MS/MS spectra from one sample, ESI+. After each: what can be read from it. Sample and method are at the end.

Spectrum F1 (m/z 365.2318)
71.0495 : 47 = C4H7O+ | 71.0859 : 50 = C5H11+ | 93.0700 : 53 = C7H9+ | 97.0648 : 58 = C6H9O+ | 105.0698 : 47 = C8H9+ | 109.0649 : 53 = C7H9O+ | 113.0594 : 58 = C6H9O2+ | 119.0491 : 47 = C8H7O+ | 125.0598 : 100 = C7H9O2+ | 203.1430 : 82 = C14H19O+
-> Ion formula C21H33O5+; adduct and structure open. tR 3.7 min.

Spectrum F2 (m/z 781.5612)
159.1169 : 6 = C12H15+ | 319.2415 : 10 = C24H31+ | 337.2520 : 37 = C24H33O+ | 355.2630 : 100 = C24H35O2+ | 356.2664 : 8 | 373.2736 : 73 = C24H37O3+ | 374.2769 : 9 | 391.2435 : 5 = C30H31+ | 391.2841 : 15 = C24H39O4+ | 423.3114 : 6 = C25H43O5+
-> Ion formula C48H77O8+; adduct and structure open. Likely class: Steroids and steroid derivatives. tR 3.7 min.

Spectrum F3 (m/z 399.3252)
73.0287 : 62 = C3H5O2+ | 81.0700 : 60 = C6H9+ | 89.0597 : 56 | 90.0549 : 50 | 95.0855 : 53 = C7H11+ | 157.1012 : 82 = C12H13+ | 159.1169 : 43 = C12H15+ | 211.1481 : 53 = C16H19+ | 381.3162 : 93 = C27H41O+ loss of H2O | 399.3253 : 100 = C27H43O2+ (precursor)
-> Ion formula C27H43O2+; adduct and structure open. Likely class: Steroids and steroid derivatives. tR 3.7 min.
Candidates, with the chance of each: CC(CO)CCCC(C)C1CCC2C3C(O)C=C4CC(O)CCC4(C)C3CC(O)C12C as [M+H-2H2O]+ 27%; C=C1C(=CC=C2C=CCC3(C)C2CCC3C(C)CCCC(C)(C)O)CCCC1O as [M+H]+ 5%; CC(CCCC(C)(C)O)C1CCC2C3=CC=C4CC(O)C=CC4(C)C3CCC21C as [M+H]+ 3%; Secalciferol, C=C1CCC(O)CC1=CC=C1CCCC2(C)C1CCC2C(C)CCC(O)C(C)(C)O as [M+H-H2O]+ 3%; other 62%

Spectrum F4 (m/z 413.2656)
79.0544 : 1 = C6H7+ | 81.0700 : 1 = C6H9+ | 93.0698 : 1 = C7H9+ | 95.0856 : 1 = C7H11+ | 99.0802 : 1 = C6H11O+ | 107.0854 : 1 = C8H11+ | 127.0755 : 1 = C7H11O2+ | 131.0857 : 1 = C10H11+ | 335.2210 : 1 = C20H31O4+ loss of C4H7Na | 413.2663 : 100 = C24H38NaO4+ (precursor)
-> Ion C24H38NaO4+, likely [M+Na]+ of C24H38O4; structure open. tR 3.8 min.
Candidates for C24H38O4 [M+Na]+, with the chance of each: Apocholic acid, CC(CCC(=O)O)C1CCC2=C3CCC4CC(O)CCC4(C)C3CC(O)C21C 25%; 3a,7k-chenodeoxy-cholic-acid, CC(CCC(=O)O)C1CCC2C3C(=O)CC4CC(O)CCC4(C)C3CCC12C 7%; other 68%

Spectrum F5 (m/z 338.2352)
67.0546 : 13 = C5H7+ | 69.0702 : 15 = C5H9+ | 81.0700 : 22 = C6H9+ | 83.0856 : 12 = C6H11+ | 95.0855 : 24 = C7H11+ | 109.1011 : 19 = C8H13+ | 124.0063 : 90 = C2H6NO3S+ | 238.2528 : 14 = C16H32N+ loss of H4O4S | 320.2249 : 100 = C16H34NO3S+ loss of H2O | 338.2346 : 19 = C16H36NO4S+ (precursor)
-> Ion C16H36NO4S+, likely [M+H]+ of C16H35NO4S; structure open. tR 3.8 min.
Candidates for C16H35NO4S [M+H]+, with the chance of each: CCCCCCCCCCCCCC(O)C(N)CS(=O)(=O)O (in silico) 14%; CCCCCCCCCCCCC(O)CC(N)CS(=O)(=O)O (in silico) 4%; other 82%

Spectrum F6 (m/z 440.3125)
60.0813 : 4 | 86.0965 : 9 = C5H12N+ | 104.1069 : 100 = C5H14NO+ | 105.1104 : 3 | 124.9999 : 7 = C2H6O4P+ | 184.0733 : 13 = C5H15NO4P+ | 440.3125 : 18 = C21H47NO6P+ (precursor)
-> Ion C21H47NO6P+, likely [M+H]+ of C21H46NO6P; structure open. Likely class: Glycerophospholipids. tR 3.8 min.

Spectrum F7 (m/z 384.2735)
67.0545 : 63 = C5H7+ | 79.0544 : 56 = C6H7+ | 81.0700 : 94 = C6H9+ | 93.0698 : 82 = C7H9+ | 95.0854 : 56 = C7H11+ | 105.0699 : 67 = C8H9+ | 107.0855 : 100 = C8H11+ | 123.0804 : 55 = C8H11O+ | 135.0804 : 92 = C9H11O+ | 147.1168 : 51 = C11H15+
-> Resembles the [M+NH4]+ spectrum of 14-hydroxy-14-(hydroxymethyl)-5,9-dimethyltetracyclo[11.2.1.0,.0,]hexadecane-5-carboxylic acid (CC1(C(=O)O)CCCC2(C)C3CCC4CC3(CCC12)CC4(O)CO, m/z 354.2639); the precursor differs by +CH2O. Likely C21H34O5, observed as [M+NH4]+. Treat the relationship as a lead only. tR 3.8 min.

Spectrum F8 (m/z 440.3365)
159.1169 : 8 = C12H15+ | 199.1482 : 6 = C15H19+ | 209.1326 : 7 = C16H17+ | 213.1636 : 8 = C16H21+ | 227.1434 : 9 | 319.2415 : 9 | 337.2525 : 15 = C24H33O+ | 369.2789 : 100 = C25H37O2+ loss of H9NO3 | 370.2823 : 12 | 387.2896 : 35 = C25H39O3+ loss of 2 H2O + NH3
-> [M+NH4]+ of C25H42O5. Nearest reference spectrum Cholic Acid, Methyl Ester, COC(=O)CCC(C)C1CCC2C3C(O)CC4CC(O)CCC4(C)C3CC(O)C12C; the fit is partial, so an isomer is as likely. tR 4.0 min.

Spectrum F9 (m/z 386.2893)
69.0701 : 65 = C5H9+ | 79.0543 : 48 = C6H7+ | 81.0700 : 51 = C6H9+ | 93.0699 : 75 = C7H9+ | 95.0855 : 41 = C7H11+ | 105.0699 : 47 = C8H9+ | 107.0855 : 73 = C8H11+ | 123.0804 : 44 = C8H11O+ | 135.0804 : 100 = C9H11O+ | 153.0910 : 48 = C9H13O2+
-> Ion C21H40NO5+, likely [M+NH4]+ of C21H36O5; structure open. tR 4.0 min.

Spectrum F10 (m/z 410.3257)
81.0700 : 7 = C6H9+ | 95.0855 : 7 = C7H11+ | 135.1167 : 9 = C10H15+ | 149.1325 : 7 = C11H17+ | 195.1378 : 7 = C12H19O2+ | 215.1795 : 10 = C16H23+ | 221.1536 : 7 = C14H21O2+ | 339.2683 : 12 = C24H35O+ loss of H9NO3 | 357.2788 : 100 = C24H37O2+ loss of 2 H2O + NH3 | 358.2821 : 11
-> [M+NH4]+ of C24H40O4: ChenoDeoxyCholic acid, CC(CCC(=O)O)C1CCC2C3C(O)CC4CC(O)CCC4(C)C3CCC12C, or an isomer much like it. Likely class: Steroids and steroid derivatives. tR 4.0 min.
Candidates for C24H40O4 [M+NH4]+, with the chance of each: Deoxycholic acid, CC(CCC(=O)O)C1CCC2C3CCC4CC(O)CCC4(C)C3CC(O)C12C 30%; ChenoDeoxyCholic acid, CC(CCC(=O)O)C1CCC2C3C(O)CC4CC(O)CCC4(C)C3CCC12C 11%; Hyodeoxycholic acid, CC(CCC(=O)O)C1CCC2C3CC(O)C4CC(O)CCC4(C)C3CCC12C 9%; 11beta,12beta-Dihydroxy-5beta-cholan-24-oic Acid, CC(CCC(=O)O)C1CCC2C3CCC4CCCCC4(C)C3C(O)C(O)C12C 5%; CC(CCC(=O)O)C1CCC2C3CCC4CC(O)CCC4(C)C3C(O)CC12C 5%; other 40%

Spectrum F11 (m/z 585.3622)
61.0288 : 7 = C2H5O2+ | 85.0285 : 8 = C4H5O2+ | 91.0390 : 7 = C3H7O3+ | 123.0802 : 6 = C8H11O+ | 145.0606 : 21 | 179.1429 : 24 = C12H19O+ | 331.2627 : 39 = C22H35O2+ | 413.3014 : 7 | 423.3103 : 100 = C25H43O5+ | 424.3137 : 13
-> Ion formula C31H53O10+; adduct and structure open. tR 4.0 min.

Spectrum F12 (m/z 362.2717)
60.0448 : 28 = C2H6NO+ | 70.0653 : 5 = C4H8N+ | 126.0218 : 10 = C2H8NO3S+ | 135.0473 : 6 = C5H11O2S+ | 152.0739 : 20 = C5H14NO2S+ | 280.2628 : 23 = C18H34NO+ loss of CH6O2S | 298.2732 : 100 = C18H36NO2+ loss of CH4OS | 299.2764 : 9 | 344.2618 : 12 = C19H38NO2S+ loss of H2O | 362.2725 : 7 = C19H40NO3S+ (precursor)
-> Ion C19H40NO3S+, likely [M+H]+ of C19H39NO3S; structure open. tR 4.1 min.
Candidates for C19H39NO3S [M+H]+, with the chance of each: CCCCCCCCCCCCCC(=O)NC(CO)CCS(C)=O (in silico) 19%; other 81%

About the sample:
Source given for the study: environmental samples
MS platform: Q Exactive
Preparation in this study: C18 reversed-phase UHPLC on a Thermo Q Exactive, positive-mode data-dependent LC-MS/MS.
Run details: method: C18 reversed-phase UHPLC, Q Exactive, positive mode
Project: EMP 500 Metabolomics
MassIVE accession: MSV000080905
